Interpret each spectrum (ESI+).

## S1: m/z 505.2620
• 85.028 — 930 "C4H5O2+";
• 105.017 — 1154 "C3H5O4+";
• 127.038 — 1389 "C6H7O3+";
• 127.112 — 887;
• 145.049 — 1047 "C6H9O4+";
• 149.132 — 3794 "C11H17+";
• 203.179 — 4314;
• 204.181 — 925;
• 221.188 — 10000 "C15H25O+";
• 222.191 — 1465;
• 231.046 — 775;
• 237.182 — 775;
• 249.058 — 876 "C9H13O8+";
• 503.207 — 1331
-> Ion C24H41O11+, likely [M+H]+ of C24H40O11; structure open. (p = 0.94). RT 206 s.

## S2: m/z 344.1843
• 105.032 — 5039 "C7H5O+";
• 106.035 — 336;
• 121.064 — 1492 "C8H9O+";
• 145.063 — 316;
• 187.111 — 3540 "C13H15O+ (C7H11NO3 lost)";
• 205.122 — 1504 "C13H17O2+ (C7H9NO2 lost)";
• 242.113 — 299;
• 291.132 — 369;
• 308.163 — 10000 "C20H22NO2+ (2 H2O lost)";
• 309.165 — 1283;
• 310.168 — 553;
• 326.175 — 5498;
• 327.163 — 303;
• 344.186 — 910 "precursor"
-> The ion is C20H26NO4+. Class: Benzene and substituted derivatives. (p = 1.00). RT 221 s.

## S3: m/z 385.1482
• 85.028 — 210;
• 97.026 — 234;
• 109.027 — 482 "C6H5O2+";
• 121.027 — 4558 "C7H5O2+";
• 122.030 — 247;
• 127.036 — 215;
• 205.083 — 542;
• 223.095 — 10000 "C12H15O4+ (C6H10O5 lost)";
• 224.099 — 1285;
• 241.105 — 451 "C12H17O5+ (C6H8O4 lost)";
• 265.069 — 200;
• 367.137 — 2081 "C18H23O8+ (H2O lost)";
• 368.140 — 210;
• 385.149 — 4207 "precursor"
-> The ion is C18H25O9+. (p = 0.99). RT 155 s.

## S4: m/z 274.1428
• 162.057 — 443;
• 172.078 — 536;
• 202.083 — 1392;
• 211.060 — 356;
• 224.105 — 961 "C15H14NO+ (CH6O2 lost)";
• 226.086 — 2296;
• 229.086 — 399;
• 234.951 — 674;
• 256.131 — 10000 "C16H18NO2+ (H2O lost)";
• 257.069 — 530;
• 257.135 — 780;
• 272.091 — 742;
• 272.171 — 443;
• 274.143 — 4111 "precursor"
-> Ion C16H20NO3+, likely [M+H]+ of C16H19NO3; structure open. Class: Quinolines and derivatives. (p = 0.92). RT 267 s.
Chance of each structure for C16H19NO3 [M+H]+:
- COc1c(C=CC(C)(C)O)c(=O)n(C)c2ccccc12, p=0.30
- none of these, p=0.70

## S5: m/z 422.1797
• 130.065 — 417 "C9H8N+";
• 158.058 — 388;
• 188.069 — 2712 "C11H10NO2+";
• 189.071 — 421;
• 205.120 — 762 "C13H17O2+";
• 210.089 — 732 "C14H12NO+";
• 212.072 — 1041;
• 227.094 — 384;
• 242.116 — 7104 "C15H16NO2+ (C6H12O6 lost)";
• 243.121 — 1077;
• 258.110 — 323 "C15H16NO3+ (C6H12O5 lost)";
• 260.126 — 3125 "C15H18NO3+ (C6H10O5 lost)";
• 261.128 — 587;
• 422.180 — 10000 "precursor"
-> Ion C21H28NO8+, likely [M+H]+ of C21H27NO8; structure open. Class: Quinolines and derivatives. (p = 0.90). RT 115 s.
Chance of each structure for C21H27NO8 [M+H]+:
- COc1c2c(nc3ccccc13)OC(C)(C)C(OC1OC(CO)C(O)C(O)C1O)C2 (in silico), p=0.12
- none of these, p=0.88

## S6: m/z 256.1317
• 146.059 — 183 "C9H8NO+ (C7H10O lost)";
• 176.067 — 295;
• 196.112 — 283;
• 198.090 — 221 "C13H12NO+ (C3H6O lost)";
• 202.084 — 271 "C12H12NO2+ (C4H6 lost)";
• 224.106 — 1143 "C15H14NO+ (CH4O lost)";
• 225.111 — 206;
• 226.086 — 3308 "C14H12NO2+ (C2H6 lost)";
• 226.121 — 395 "C15H16NO+ (CH2O lost)";
• 227.090 — 239;
• 228.091 — 230;
• 241.106 — 421;
• 242.115 — 174 "C15H16NO2+ (CH2 lost)";
• 256.131 — 10000 "precursor"
-> The ion is C16H18NO2+. (p = 1.00). RT 116 s.
Chance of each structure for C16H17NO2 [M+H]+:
- N-Methylschinifoline, C=C(C)C=Cc1c(OC)c2ccccc2n(C)c1=O, p=0.16
- none of these, p=0.84

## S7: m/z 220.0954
• 130.066 — 280;
• 131.071 — 318;
• 158.057 — 148;
• 159.067 — 3296 "C10H9NO+•";
• 160.070 — 372;
• 176.071 — 457;
• 186.054 — 99;
• 187.061 — 1503 "C11H9NO2+•";
• 188.063 — 121;
• 190.045 — 170;
• 204.061 — 309;
• 205.072 — 1897 "C11H11NO3+•";
• 206.078 — 128;
• 220.095 — 10000 "precursor"
-> The ion is C12H14NO3+. (p = 1.00). RT 231 s.

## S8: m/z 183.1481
• 129.043 — 135;
• 141.957 — 201;
• 142.019 — 110;
• 156.137 — 10000 "C9H18NO+ (HCN lost)";
• 157.141 — 703;
• 159.967 — 194;
• 174.966 — 113;
• 183.148 — 9521 "precursor"
-> Ion C10H19N2O+, likely [M+H]+ of C10H18N2O; structure open. (p = 0.99). RT 176 s.

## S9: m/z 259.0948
• 107.084 — 825 "C8H11+ (C7H4O4 lost)";
• 131.049 — 1649 "C9H7O+ (C6H8O3 lost)";
• 147.120 — 1215;
• 163.043 — 673;
• 189.053 — 5552 "C11H9O3+ (C4H6O lost)";
• 201.053 — 976 "C12H9O3+ (C3H6O lost)";
• 205.043 — 1909;
• 217.050 — 1541;
• 228.077 — 694 "C14H12O3+•";
• 229.046 — 1323;
• 231.065 — 781;
• 252.948 — 1475;
• 253.949 — 737;
• 259.094 — 10000 "precursor"
-> The ion is C15H15O4+. (p = 0.98). RT 179 s.
Chance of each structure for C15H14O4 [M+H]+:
- Ptaeroxylin, CC1=CCc2c(cc3oc(C)cc(=O)c3c2O)OC1, p=0.15
- none of these, p=0.85

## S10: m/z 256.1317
• 79.055 — 182;
• 105.032 — 5991 "C7H5O+ (C9H13NO lost)";
• 105.070 — 186;
• 106.034 — 606;
• 120.047 — 121;
• 135.079 — 10000 "C9H11O+ (C7H7NO lost)";
• 136.082 — 550;
• 161.057 — 125;
• 201.047 — 144;
• 203.178 — 197;
• 205.048 — 231;
• 229.050 — 193;
• 235.165 — 129;
• 256.131 — 9492 "precursor"
-> The ion is C16H18NO2+. Class: Benzene and substituted derivatives. (p = 1.00). RT 278 s.

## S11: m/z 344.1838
• 105.032 — 8394 "C7H5O+";
• 121.063 — 1796;
• 146.067 — 535;
• 159.115 — 589 "C12H15+ (C8H11NO4 lost)";
• 187.111 — 3745 "C13H15O+ (C7H11NO3 lost)";
• 205.121 — 3147 "C13H17O2+ (C7H9NO2 lost)";
• 291.136 — 635 "C20H19O2+ (2 H2O + NH3 lost)";
• 308.163 — 10000 "C20H22NO2+ (2 H2O lost)";
• 309.166 — 1587;
• 310.169 — 635;
• 322.125 — 707;
• 326.173 — 6855 "C20H24NO3+ (H2O lost)";
• 327.174 — 1025;
• 344.184 — 1469 "precursor"
-> The ion is C20H26NO4+. (p = 1.00). RT 221 s.

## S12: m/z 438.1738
• 127.036 — 191;
• 174.054 — 322;
• 192.063 — 319;
• 193.049 — 213;
• 204.064 — 4448 "C11H10NO3+";
• 205.068 — 330;
• 226.083 — 351;
• 228.065 — 745 "C13H10NO3+";
• 258.111 — 3406 "C15H16NO3+ (C6H12O6 lost)";
• 259.113 — 513;
• 276.122 — 10000 "C15H18NO4+ (C6H10O5 lost)";
• 277.125 — 1899;
• 278.127 — 183;
• 438.175 — 8462 "precursor"
-> Ion C21H28NO9+, likely [M+H]+ of C21H27NO9; structure open. Class: Quinolines and derivatives. (p = 0.96). RT 127 s.

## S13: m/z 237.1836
• 91.036 — 957;
• 107.083 — 1790;
• 119.084 — 2253 "C9H11+ (C6H14O2 lost)";
• 127.110 — 1111 "C8H15O+ (C7H10O lost)";
• 145.099 — 1882;
• 147.113 — 2006;
• 159.117 — 3643;
• 161.131 — 7314 "C12H17+ (C3H8O2 lost)";
• 163.113 — 1482;
• 191.189 — 1142;
• 201.162 — 8672 "C15H21+ (2 H2O lost)";
• 219.174 — 10000 "C15H23O+ (H2O lost)";
• 220.174 — 2747;
• 237.185 — 3303 "precursor"
-> The ion is C15H25O2+. (p = 1.00). RT 265 s.

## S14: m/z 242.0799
• 165.147 — 304;
• 172.071 — 192;
• 181.048 — 192;
• 196.075 — 319 "C13H10NO+ (CH2O2 lost)";
• 199.894 — 182;
• 200.069 — 420 "C12H10NO2+ (C2H2O lost)";
• 202.836 — 116;
• 213.114 — 162;
• 224.076 — 208;
• 227.057 — 1271 "C13H9NO3+•";
• 228.059 — 192;
• 228.978 — 167;
• 236.034 — 127;
• 242.079 — 10000 "precursor"
-> The ion is C14H12NO3+. (p = 0.96). RT 254 s.
Chance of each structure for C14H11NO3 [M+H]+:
- 1,3-dihydroxy-N-methylacridone, Cn1c2ccccc2c(=O)c2c(O)cc(O)cc21, p=0.16
- 8-methoxy-3-methyl-9H-carbazole-1,4-dione, COc1cccc2c3c([nH]c12)C(=O)C=C(C)C3=O, p=0.03
- none of these, p=0.81

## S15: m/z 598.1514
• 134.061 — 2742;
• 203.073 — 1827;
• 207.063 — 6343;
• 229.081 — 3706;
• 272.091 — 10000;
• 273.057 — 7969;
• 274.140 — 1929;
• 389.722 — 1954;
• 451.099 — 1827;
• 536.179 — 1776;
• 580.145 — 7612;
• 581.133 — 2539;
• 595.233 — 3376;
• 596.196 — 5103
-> No confident match or formula. RT 181 s.

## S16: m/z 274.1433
• 172.078 — 485;
• 175.062 — 684;
• 190.050 — 570;
• 199.062 — 1236 "C12H9NO2+•";
• 200.069 — 3108 "C12H10NO2+ (C4H10O lost)";
• 202.085 — 2585 "C12H12NO2+ (C4H8O lost)";
• 224.099 — 475;
• 226.085 — 1454 "C14H12NO2+ (C2H8O lost)";
• 227.056 — 456;
• 227.091 — 485;
• 242.116 — 10000 "C15H16NO2+ (CH4O lost)";
• 243.114 — 960;
• 256.131 — 542 "C16H18NO2+ (H2O lost)";
• 274.143 — 8345 "precursor"
-> Ion C16H20NO3+, likely [M+H]+ of C16H19NO3; structure open. (p = 0.94). RT 192 s.

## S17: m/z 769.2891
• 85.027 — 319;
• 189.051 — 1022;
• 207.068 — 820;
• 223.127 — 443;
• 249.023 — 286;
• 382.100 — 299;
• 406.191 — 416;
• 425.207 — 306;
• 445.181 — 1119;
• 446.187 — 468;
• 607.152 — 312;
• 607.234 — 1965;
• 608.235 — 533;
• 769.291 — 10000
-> Unassigned. RT 118 s.

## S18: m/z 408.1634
• 145.048 — 104;
• 174.053 — 1689 "C10H8NO2+";
• 175.055 — 153;
• 186.052 — 551;
• 187.056 — 140;
• 209.114 — 126;
• 210.091 — 325;
• 228.100 — 4512 "C14H14NO2+ (C6H12O6 lost)";
• 229.105 — 666;
• 230.108 — 111;
• 246.074 — 952 "C13H12NO4+ (C7H14O4 lost)";
• 246.110 — 2874 "C14H16NO3+ (C6H10O5 lost)";
• 247.114 — 476;
• 408.164 — 10000 "precursor"
-> Ion C20H26NO8+, likely [M+H]+ of C20H25NO8; structure open. (p = 0.94). RT 120 s.

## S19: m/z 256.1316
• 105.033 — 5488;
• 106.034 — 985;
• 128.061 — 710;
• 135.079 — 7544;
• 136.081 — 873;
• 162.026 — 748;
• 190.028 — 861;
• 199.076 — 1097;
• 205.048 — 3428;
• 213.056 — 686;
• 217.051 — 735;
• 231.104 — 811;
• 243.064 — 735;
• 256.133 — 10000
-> No annotation. RT 281 s.

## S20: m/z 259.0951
• 171.080 — 149 "C12H11O+ (C3H4O3 lost)";
• 184.051 — 136 "C12H8O2+•";
• 185.056 — 139;
• 199.074 — 139 "C13H11O2+ (C2H4O2 lost)";
• 201.054 — 274 "C12H9O3+ (C3H6O lost)";
• 217.048 — 135 "C12H9O4+ (C3H6 lost)";
• 226.063 — 128;
• 227.069 — 172 "C14H11O3+ (CH4O lost)";
• 229.049 — 1108 "C13H9O4+ (C2H6 lost)";
• 241.085 — 205 "C15H13O3+ (H2O lost)";
• 243.063 — 444 "C14H11O4+ (CH4 lost)";
• 244.072 — 1165 "C14H12O4+•";
• 252.946 — 154;
• 259.095 — 10000 "precursor"
-> The ion is C15H15O4+. (p = 1.00). RT 304 s.

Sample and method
Sample origin: Citrus sinensis
Mass spectrometer: maXis 4G
Preparation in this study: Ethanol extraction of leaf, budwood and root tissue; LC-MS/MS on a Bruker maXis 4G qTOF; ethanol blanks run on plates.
Material: Leaf
Disease rating: 3
Extract: ethanol
Setting: orchard grove
Genotype: rootstock Cleopatra Mandarin
Strain: Temple scion
Title: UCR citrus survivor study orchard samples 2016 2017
